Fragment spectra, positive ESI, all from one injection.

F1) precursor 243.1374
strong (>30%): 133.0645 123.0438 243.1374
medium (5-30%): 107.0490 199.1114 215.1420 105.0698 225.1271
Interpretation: Ion formula C16H19O2+; adduct and structure open. Confidence 1.00. RT 4.3 min.
Peak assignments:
  105.0698 C8H9+
  107.0490 C7H7O+
  123.0438 C7H7O2+
  133.0645 C9H9O+
  199.1114 C14H15O+ loss of C2H4O
  215.1420 C15H19O+ loss of CO
  225.1271 C16H17O+ loss of H2O
  243.1374 C16H19O2+ precursor

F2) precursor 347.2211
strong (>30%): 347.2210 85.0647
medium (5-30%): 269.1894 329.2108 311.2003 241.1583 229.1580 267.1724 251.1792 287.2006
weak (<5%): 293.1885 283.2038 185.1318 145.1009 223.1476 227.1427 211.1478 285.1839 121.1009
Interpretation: Ion formula C21H31O4+; adduct and structure open. Likely class: Steroids and steroid derivatives. Confidence 1.00. RT 4.4 min.
Peak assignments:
  85.0647 C5H9O+
  121.1009 C9H13+
  145.1009 C11H13+
  185.1318 C14H17+
  211.1478 C16H19+
  227.1427 C16H19O+
  229.1580 C16H21O+
  241.1583 C17H21O+
  251.1792 C19H23+ loss of C2H8O4
  269.1894 C19H25O+ loss of C2H6O3
  285.1839 C19H25O2+ loss of C2H6O2
  287.2006 C19H27O2+ loss of C2H4O2
  311.2003 C21H27O2+ loss of 2 H2O
  329.2108 C21H29O3+ loss of H2O
  347.2210 C21H31O4+ precursor

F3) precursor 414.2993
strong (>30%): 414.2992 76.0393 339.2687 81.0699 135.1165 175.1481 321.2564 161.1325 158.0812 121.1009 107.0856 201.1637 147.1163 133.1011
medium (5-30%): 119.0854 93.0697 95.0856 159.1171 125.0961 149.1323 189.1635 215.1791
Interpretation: Glycoursodeoxycholic acid, C26H43NO5, [M+H-2H2O]+, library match (level 2). SMILES C1C(O)CCC2(C)C1CC(O)C1C2CCC2(C)C(C(C)CCC(=O)NCC(=O)O)CCC12. Compound class: Steroids and steroid derivatives. RT 4.6 min.
Peak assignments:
  76.0393 C2H6NO2+
  81.0699 C6H9+
  93.0697 C7H9+
  95.0856 C7H11+
  107.0856 C8H11+
  119.0854 C9H11+
  121.1009 C9H13+
  133.1011 C10H13+
  135.1165 C10H15+
  147.1163 C11H15+
  149.1323 C11H17+
  158.0812 C7H12NO3+ from *C(C)CCC(=O)NCC(=O)O
  159.1171 C12H15+
  161.1325 C12H17+
  175.1481 C13H19+
  189.1635 C14H21+
  201.1637 C15H21+
  215.1791 C16H23+
  321.2564 C24H33+ loss of C2H7NO3
  339.2687 C24H35O+ loss of C2H5NO2
  414.2992 C26H40NO3+ precursor

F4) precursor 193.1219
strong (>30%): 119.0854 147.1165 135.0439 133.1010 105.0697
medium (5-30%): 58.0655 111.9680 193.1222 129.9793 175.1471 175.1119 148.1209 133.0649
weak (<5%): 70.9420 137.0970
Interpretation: Ion formula C12H17O2+; adduct and structure open. Confidence 1.00. RT 4.6 min.
Peak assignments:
  105.0697 C8H9+ loss of C4H8O2
  119.0854 C9H11+ loss of C3H6O2
  133.0649 C9H9O+ loss of C3H8O
  133.1010 C10H13+ loss of C2H4O2
  135.0439 C8H7O2+ loss of C4H10
  147.1165 C11H15+ loss of CH2O2
  175.1119 C12H15O+ loss of H2O
  193.1222 C12H17O2+ precursor

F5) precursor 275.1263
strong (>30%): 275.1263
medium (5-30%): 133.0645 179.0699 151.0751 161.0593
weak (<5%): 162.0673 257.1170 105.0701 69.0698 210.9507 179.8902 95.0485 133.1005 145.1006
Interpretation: Ion formula C16H19O4+; adduct and structure open. Confidence 0.99. RT 4.4 min.
Peak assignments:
  69.0698 C5H9+
  95.0485 C6H7O+
  105.0701 C8H9+
  133.0645 C9H9O+
  133.1005 C10H13+
  145.1006 C11H13+
  151.0751 C9H11O2+
  161.0593 C10H9O2+
  162.0673 C10H10O2+•
  179.0699 C10H11O3+ loss of C6H8O
  257.1170 C16H17O3+ loss of H2O
  275.1263 C16H19O4+ precursor

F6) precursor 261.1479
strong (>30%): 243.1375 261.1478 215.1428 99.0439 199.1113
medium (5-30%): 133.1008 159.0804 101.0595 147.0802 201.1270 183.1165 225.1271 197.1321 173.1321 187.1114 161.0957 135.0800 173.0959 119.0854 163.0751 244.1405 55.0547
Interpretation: C16H21O3+; most likely C16H20O3 as [M+H]+. No structure assigned. Confidence 0.81. RT 4.3 min.
Peak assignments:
  55.0547 C4H7+
  99.0439 C5H7O2+
  101.0595 C5H9O2+
  119.0854 C9H11+
  133.1008 C10H13+
  135.0800 C9H11O+
  147.0802 C10H11O+
  159.0804 C11H11O+
  161.0957 C11H13O+
  163.0751 C10H11O2+ loss of C6H10O
  173.0959 C12H13O+ loss of C4H8O2
  173.1321 C13H17+ loss of C3H4O3
  183.1165 C14H15+ loss of C2H6O3
  187.1114 C13H15O+ loss of C3H6O2
  197.1321 C15H17+ loss of CH2O2 + H2O
  199.1113 C14H15O+ loss of C2H6O2
  201.1270 C14H17O+ loss of C2H4O2
  215.1428 C15H19O+ loss of CH2O2
  225.1271 C16H17O+ loss of 2 H2O
  243.1375 C16H19O2+ loss of H2O
  261.1478 C16H21O3+ precursor
Structure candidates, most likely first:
  CC(O)C=CC1C=CC(=O)C1=CCCCCCC(=O)O as [M+H-H2O]+, p=7%
  CC=CCC1C=CC(=O)C1=CCC1CCCC(=O)O1 as [M+H]+, p=5%
  not listed, p=88%

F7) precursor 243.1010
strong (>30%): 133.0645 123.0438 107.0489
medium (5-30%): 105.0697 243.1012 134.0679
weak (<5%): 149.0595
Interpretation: [M+H]+, C15H14O3, Oc1ccc(C2COc3cc(O)ccc3C2)cc1, Equol [level 2]. Compound class: Isoflavonoids. RT 4.2 min.
Peak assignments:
  105.0697 C8H9+
  107.0489 C7H7O+ hydroxybenzyl
  123.0438 C7H7O2+
  133.0645 C9H9O+
  149.0595 C9H9O2+ from *C1COc2cc(O)ccc2C1
  243.1012 C15H15O3+ precursor

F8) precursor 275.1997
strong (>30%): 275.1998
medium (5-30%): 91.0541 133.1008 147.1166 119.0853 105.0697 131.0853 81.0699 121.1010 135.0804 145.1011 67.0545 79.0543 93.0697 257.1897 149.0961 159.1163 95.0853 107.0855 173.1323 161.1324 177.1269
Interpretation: Ion formula C18H27O2+; adduct and structure open. Likely class: Fatty Acyls. Confidence 1.00. RT 4.3 min.
Peak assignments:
  67.0545 C5H7+
  79.0543 C6H7+
  81.0699 C6H9+
  91.0541 C7H7+
  93.0697 C7H9+
  95.0853 C7H11+
  105.0697 C8H9+
  107.0855 C8H11+
  119.0853 C9H11+
  121.1010 C9H13+
  131.0853 C10H11+
  133.1008 C10H13+
  135.0804 C9H11O+
  145.1011 C11H13+
  147.1166 C11H15+
  149.0961 C10H13O+
  159.1163 C12H15+
  161.1324 C12H17+
  173.1323 C13H17+
  177.1269 C12H17O+ loss of C6H10O
  257.1897 C18H25O+ loss of H2O
  275.1998 C18H27O2+ precursor

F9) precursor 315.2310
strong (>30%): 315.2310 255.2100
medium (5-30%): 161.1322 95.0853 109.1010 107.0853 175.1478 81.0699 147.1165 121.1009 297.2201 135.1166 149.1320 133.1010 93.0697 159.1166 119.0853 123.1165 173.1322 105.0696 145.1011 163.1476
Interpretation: Ion formula C21H31O2+; adduct and structure open. Confidence 1.00. RT 4.3 min.
Peak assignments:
  81.0699 C6H9+
  93.0697 C7H9+
  95.0853 C7H11+
  105.0696 C8H9+
  107.0853 C8H11+
  109.1010 C8H13+
  119.0853 C9H11+
  121.1009 C9H13+
  123.1165 C9H15+
  133.1010 C10H13+
  135.1166 C10H15+
  145.1011 C11H13+
  147.1165 C11H15+
  149.1320 C11H17+
  159.1166 C12H15+
  161.1322 C12H17+
  163.1476 C12H19+
  173.1322 C13H17+
  175.1478 C13H19+
  255.2100 C19H27+ loss of C2H4O2
  297.2201 C21H29O+ loss of H2O
  315.2310 C21H31O2+ precursor

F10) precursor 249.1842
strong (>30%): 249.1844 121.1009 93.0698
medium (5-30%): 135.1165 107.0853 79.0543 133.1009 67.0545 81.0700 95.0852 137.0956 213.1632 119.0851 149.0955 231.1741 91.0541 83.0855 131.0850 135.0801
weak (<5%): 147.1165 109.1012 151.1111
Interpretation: Ion formula C16H25O2+; adduct and structure open. Confidence 1.00. RT 4.5 min.
Peak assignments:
  67.0545 C5H7+
  79.0543 C6H7+
  81.0700 C6H9+
  83.0855 C6H11+
  91.0541 C7H7+
  93.0698 C7H9+
  95.0852 C7H11+
  107.0853 C8H11+
  109.1012 C8H13+
  119.0851 C9H11+
  121.1009 C9H13+
  131.0850 C10H11+
  133.1009 C10H13+
  135.0801 C9H11O+
  135.1165 C10H15+
  137.0956 C9H13O+
  147.1165 C11H15+
  149.0955 C10H13O+
  151.1111 C10H15O+ loss of C6H10O
  213.1632 C16H21+ loss of 2 H2O
  231.1741 C16H23O+ loss of H2O
  249.1844 C16H25O2+ precursor

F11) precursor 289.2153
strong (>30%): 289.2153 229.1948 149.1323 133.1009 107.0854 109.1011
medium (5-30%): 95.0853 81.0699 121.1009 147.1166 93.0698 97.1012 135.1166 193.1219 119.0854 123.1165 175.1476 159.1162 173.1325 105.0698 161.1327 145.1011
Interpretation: Ion formula C19H29O2+; adduct and structure open. Confidence 1.00. RT 4.3 min.
Peak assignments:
  81.0699 C6H9+
  93.0698 C7H9+
  95.0853 C7H11+
  97.1012 C7H13+
  105.0698 C8H9+
  107.0854 C8H11+
  109.1011 C8H13+
  119.0854 C9H11+
  121.1009 C9H13+
  123.1165 C9H15+
  133.1009 C10H13+
  135.1166 C10H15+
  145.1011 C11H13+
  147.1166 C11H15+
  149.1323 C11H17+
  159.1162 C12H15+
  161.1327 C12H17+
  173.1325 C13H17+
  175.1476 C13H19+
  193.1219 C12H17O2+ loss of C7H12
  229.1948 C17H25+ loss of C2H4O2
  289.2153 C19H29O2+ precursor

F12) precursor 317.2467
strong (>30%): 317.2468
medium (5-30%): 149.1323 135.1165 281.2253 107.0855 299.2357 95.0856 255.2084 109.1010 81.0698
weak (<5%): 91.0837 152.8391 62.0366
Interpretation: Ion formula C21H33O2+; adduct and structure open. Likely class: Steroids and steroid derivatives. Confidence 1.00. RT 4.4 min.
Peak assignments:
  81.0698 C6H9+
  95.0856 C7H11+
  107.0855 C8H11+
  109.1010 C8H13+
  135.1165 C10H15+
  149.1323 C11H17+
  281.2253 C21H29+ loss of 2 H2O
  299.2357 C21H31O+ loss of H2O
  317.2468 C21H33O2+ precursor
Structure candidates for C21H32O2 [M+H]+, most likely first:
  CC(=O)C1=CCC2C3CCC4CC(O)CCC4(C)C3CCC12C, p=23%
  CC(=O)C1CC(=O)C2C3CCC4CCCCC4(C)C3CCC12C, p=3%
  not listed, p=74%

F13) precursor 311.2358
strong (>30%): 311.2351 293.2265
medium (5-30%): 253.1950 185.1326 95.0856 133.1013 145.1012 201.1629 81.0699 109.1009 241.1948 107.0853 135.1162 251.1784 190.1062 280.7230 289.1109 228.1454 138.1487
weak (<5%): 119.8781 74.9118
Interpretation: Ion formula C22H31O+; adduct and structure open. Confidence 0.99. RT 4.5 min.
Peak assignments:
  81.0699 C6H9+
  95.0856 C7H11+
  107.0853 C8H11+
  109.1009 C8H13+
  133.1013 C10H13+
  135.1162 C10H15+
  145.1012 C11H13+
  185.1326 C14H17+
  201.1629 C15H21+
  241.1948 C18H25+ loss of C4H6O
  251.1784 C19H23+ loss of C3H8O
  253.1950 C19H25+ loss of C3H6O
  293.2265 C22H29+ loss of H2O
  311.2351 C22H31O+ precursor

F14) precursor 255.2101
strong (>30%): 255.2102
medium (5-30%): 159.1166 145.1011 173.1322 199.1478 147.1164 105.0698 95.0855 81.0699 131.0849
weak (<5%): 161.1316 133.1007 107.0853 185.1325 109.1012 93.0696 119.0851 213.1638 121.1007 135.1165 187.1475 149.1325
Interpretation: Ion formula C19H27+; adduct and structure open. Confidence 1.00. RT 4.6 min.
Peak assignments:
  81.0699 C6H9+
  93.0696 C7H9+
  95.0855 C7H11+
  105.0698 C8H9+
  107.0853 C8H11+
  109.1012 C8H13+
  119.0851 C9H11+
  121.1007 C9H13+
  131.0849 C10H11+
  133.1007 C10H13+
  135.1165 C10H15+
  145.1011 C11H13+
  147.1164 C11H15+
  149.1325 C11H17+
  159.1166 C12H15+ loss of C7H12
  161.1316 C12H17+ loss of C7H10
  173.1322 C13H17+ loss of C6H10
  185.1325 C14H17+ loss of C5H10
  187.1475 C14H19+ loss of C5H8
  199.1478 C15H19+ loss of C4H8
  213.1638 C16H21+ loss of C3H6
  255.2102 C19H27+ precursor

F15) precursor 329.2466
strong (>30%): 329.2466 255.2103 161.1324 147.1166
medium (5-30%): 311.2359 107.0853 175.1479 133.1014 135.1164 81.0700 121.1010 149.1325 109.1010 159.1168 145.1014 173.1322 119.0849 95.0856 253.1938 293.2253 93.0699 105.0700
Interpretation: Ion formula C22H33O2+; adduct and structure open. Likely class: Steroids and steroid derivatives. Confidence 1.00. RT 4.5 min.
Peak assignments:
  81.0700 C6H9+
  93.0699 C7H9+
  95.0856 C7H11+
  105.0700 C8H9+
  107.0853 C8H11+
  109.1010 C8H13+
  119.0849 C9H11+
  121.1010 C9H13+
  133.1014 C10H13+
  135.1164 C10H15+
  145.1014 C11H13+
  147.1166 C11H15+
  149.1325 C11H17+
  159.1168 C12H15+
  161.1324 C12H17+
  173.1322 C13H17+
  175.1479 C13H19+
  253.1938 C19H25+ loss of C3H8O2
  255.2103 C19H27+ loss of C3H6O2
  293.2253 C22H29+ loss of 2 H2O
  311.2359 C22H31O+ loss of H2O
  329.2466 C22H33O2+ precursor

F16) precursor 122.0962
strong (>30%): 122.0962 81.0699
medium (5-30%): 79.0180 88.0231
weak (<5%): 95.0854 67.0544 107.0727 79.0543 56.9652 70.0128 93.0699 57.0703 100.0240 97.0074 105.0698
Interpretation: Ion formula C8H12N+; adduct and structure open. Confidence 0.99. RT 4.1 min.
Peak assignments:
  57.0703 C4H9+ loss of C4H3N
  67.0544 C5H7+ loss of C3H5N
  79.0543 C6H7+ loss of C2H5N
  81.0699 C6H9+ loss of C2H3N
  93.0699 C7H9+ loss of CH3N
  95.0854 C7H11+ loss of HCN
  105.0698 C8H9+ loss of NH3
  107.0727 C7H9N+•
  122.0962 C8H12N+ precursor

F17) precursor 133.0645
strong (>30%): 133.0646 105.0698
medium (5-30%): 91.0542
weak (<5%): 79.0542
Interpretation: Ion formula C9H9O+; adduct and structure open. Confidence 1.00. RT 4.2 min.
Peak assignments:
  79.0542 C6H7+ loss of C3H2O
  91.0542 C7H7+ loss of C2H2O
  105.0698 C8H9+ loss of CO
  133.0646 C9H9O+ precursor

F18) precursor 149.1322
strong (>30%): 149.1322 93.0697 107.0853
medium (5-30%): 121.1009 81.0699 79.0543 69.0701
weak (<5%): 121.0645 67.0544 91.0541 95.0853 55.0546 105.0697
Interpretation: Ion formula C11H17+; adduct and structure open. Confidence 1.00. RT 4.4 min.
Peak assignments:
  55.0546 C4H7+ loss of C7H10
  67.0544 C5H7+ loss of C6H10
  69.0701 C5H9+ loss of C6H8
  79.0543 C6H7+ loss of C5H10
  81.0699 C6H9+ loss of C5H8
  91.0541 C7H7+ loss of C4H10
  93.0697 C7H9+ loss of C4H8
  95.0853 C7H11+ loss of C4H6
  105.0697 C8H9+ loss of C3H8
  107.0853 C8H11+ loss of C3H6
  121.1009 C9H13+ loss of C2H4
  149.1322 C11H17+ precursor

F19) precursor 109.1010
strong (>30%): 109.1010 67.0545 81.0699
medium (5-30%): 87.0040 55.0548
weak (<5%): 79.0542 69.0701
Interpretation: Ion formula C8H13+; adduct and structure open. Confidence 1.00. RT 4.1 min.
Peak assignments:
  55.0548 C4H7+ loss of C4H6
  67.0545 C5H7+ loss of C3H6
  69.0701 C5H9+ loss of C3H4
  79.0542 C6H7+ loss of C2H6
  81.0699 C6H9+ loss of C2H4
  109.1010 C8H13+ precursor

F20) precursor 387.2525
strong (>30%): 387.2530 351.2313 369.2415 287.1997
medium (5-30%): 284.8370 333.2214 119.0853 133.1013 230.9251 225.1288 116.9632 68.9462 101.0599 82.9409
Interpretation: Ion formula C24H35O4+; adduct and structure open. Likely class: Steroids and steroid derivatives. Confidence 0.99. RT 4.5 min.
Peak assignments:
  101.0599 C5H9O2+
  119.0853 C9H11+
  133.1013 C10H13+
  287.1997 C19H27O2+
  333.2214 C24H29O+ loss of 3 H2O
  351.2313 C24H31O2+ loss of 2 H2O
  369.2415 C24H33O3+ loss of H2O
  387.2530 C24H35O4+ precursor

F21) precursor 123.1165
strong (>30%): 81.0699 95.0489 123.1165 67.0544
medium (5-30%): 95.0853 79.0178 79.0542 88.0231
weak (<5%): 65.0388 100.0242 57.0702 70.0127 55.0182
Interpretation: Ion formula C9H15+; adduct and structure open. Confidence 1.00. RT 4.1 min.
Peak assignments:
  57.0702 C4H9+ loss of C5H6
  65.0388 C5H5+ loss of C4H10
  67.0544 C5H7+ loss of C4H8
  79.0542 C6H7+ loss of C3H8
  81.0699 C6H9+ loss of C3H6
  95.0853 C7H11+ loss of C2H4
  123.1165 C9H15+ precursor

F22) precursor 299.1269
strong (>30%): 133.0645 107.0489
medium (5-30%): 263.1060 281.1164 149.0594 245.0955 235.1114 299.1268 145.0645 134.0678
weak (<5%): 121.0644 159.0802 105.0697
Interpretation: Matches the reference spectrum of Enterolactone. Formula C18H18O4, ion [M+H]+, structure O=C1OCC(Cc2cccc(O)c2)C1Cc1cccc(O)c1. Regioisomers cannot be ruled out by MS2. Class: Lignans, neolignans and related compounds > Furanoid lignans. RT 4.2 min.
Peak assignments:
  105.0697 C8H9+
  107.0489 C7H7O+ from *Cc1cccc(O)c1
  121.0644 C8H9O+
  133.0645 C9H9O+
  145.0645 C10H9O+
  149.0594 C9H9O2+
  159.0802 C11H11O+
  235.1114 C17H15O+ loss of CH2O2 + H2O
  245.0955 C18H13O+ loss of 3 H2O
  263.1060 C18H15O2+ loss of 2 H2O
  281.1164 C18H17O3+ loss of H2O
  299.1268 C18H19O4+ precursor

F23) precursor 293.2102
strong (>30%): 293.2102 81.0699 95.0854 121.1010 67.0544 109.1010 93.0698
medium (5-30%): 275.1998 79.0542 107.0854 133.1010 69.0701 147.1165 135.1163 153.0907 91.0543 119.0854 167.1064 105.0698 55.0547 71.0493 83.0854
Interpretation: Ion formula C18H29O3+; adduct and structure open. Likely class: Fatty Acyls. Confidence 1.00. RT 4.3 min.
Peak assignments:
  55.0547 C4H7+
  67.0544 C5H7+
  69.0701 C5H9+
  71.0493 C4H7O+
  79.0542 C6H7+
  81.0699 C6H9+
  83.0854 C6H11+
  91.0543 C7H7+
  93.0698 C7H9+
  95.0854 C7H11+
  105.0698 C8H9+
  107.0854 C8H11+
  109.1010 C8H13+
  119.0854 C9H11+
  121.1010 C9H13+
  133.1010 C10H13+
  135.1163 C10H15+
  147.1165 C11H15+
  153.0907 C9H13O2+
  167.1064 C10H15O2+
  275.1998 C18H27O2+ loss of H2O
  293.2102 C18H29O3+ precursor

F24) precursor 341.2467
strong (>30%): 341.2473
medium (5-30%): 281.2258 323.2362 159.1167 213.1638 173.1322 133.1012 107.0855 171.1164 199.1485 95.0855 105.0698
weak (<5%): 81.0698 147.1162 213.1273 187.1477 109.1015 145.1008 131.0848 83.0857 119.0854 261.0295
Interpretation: Ion formula C23H33O2+; adduct and structure open. Confidence 1.00. RT 4.6 min.
Peak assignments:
  81.0698 C6H9+
  83.0857 C6H11+
  95.0855 C7H11+
  105.0698 C8H9+
  107.0855 C8H11+
  109.1015 C8H13+
  119.0854 C9H11+
  131.0848 C10H11+
  133.1012 C10H13+
  145.1008 C11H13+
  147.1162 C11H15+
  159.1167 C12H15+
  171.1164 C13H15+
  173.1322 C13H17+
  187.1477 C14H19+
  199.1485 C15H19+
  213.1273 C15H17O+
  213.1638 C16H21+
  281.2258 C21H29+ loss of C2H4O2
  323.2362 C23H31O+ loss of H2O
  341.2473 C23H33O2+ precursor
Structure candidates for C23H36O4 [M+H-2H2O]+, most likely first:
  Nor-3k, 7a-COOH, CC(CC(=O)O)C1CCC2C3C(O)CC4CC(=O)CCC4(C)C3CCC12C, p=17%
  not listed, p=83%

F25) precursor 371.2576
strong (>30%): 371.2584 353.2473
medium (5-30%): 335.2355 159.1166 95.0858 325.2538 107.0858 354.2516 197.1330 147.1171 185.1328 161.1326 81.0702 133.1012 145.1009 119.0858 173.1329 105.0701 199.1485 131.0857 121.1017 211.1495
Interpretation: Ion formula C24H35O3+; adduct and structure open. Likely class: Steroids and steroid derivatives. Confidence 1.00. RT 4.2 min.
Peak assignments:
  81.0702 C6H9+
  95.0858 C7H11+
  105.0701 C8H9+
  107.0858 C8H11+
  119.0858 C9H11+
  121.1017 C9H13+
  131.0857 C10H11+
  133.1012 C10H13+
  145.1009 C11H13+
  147.1171 C11H15+
  159.1166 C12H15+
  161.1326 C12H17+
  173.1329 C13H17+
  185.1328 C14H17+
  197.1330 C15H17+
  199.1485 C15H19+
  335.2355 C24H31O+ loss of 2 H2O
  353.2473 C24H33O2+ loss of H2O
  371.2584 C24H35O3+ precursor

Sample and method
Source: Rattus
Acquired on: Q Exactive
Preparation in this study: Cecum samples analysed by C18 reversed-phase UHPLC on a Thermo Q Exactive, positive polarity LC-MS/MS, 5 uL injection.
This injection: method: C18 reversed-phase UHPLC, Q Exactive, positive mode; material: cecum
Title: SEED - Rat Cecum
Tags: SEED, CMI, rat, cecum
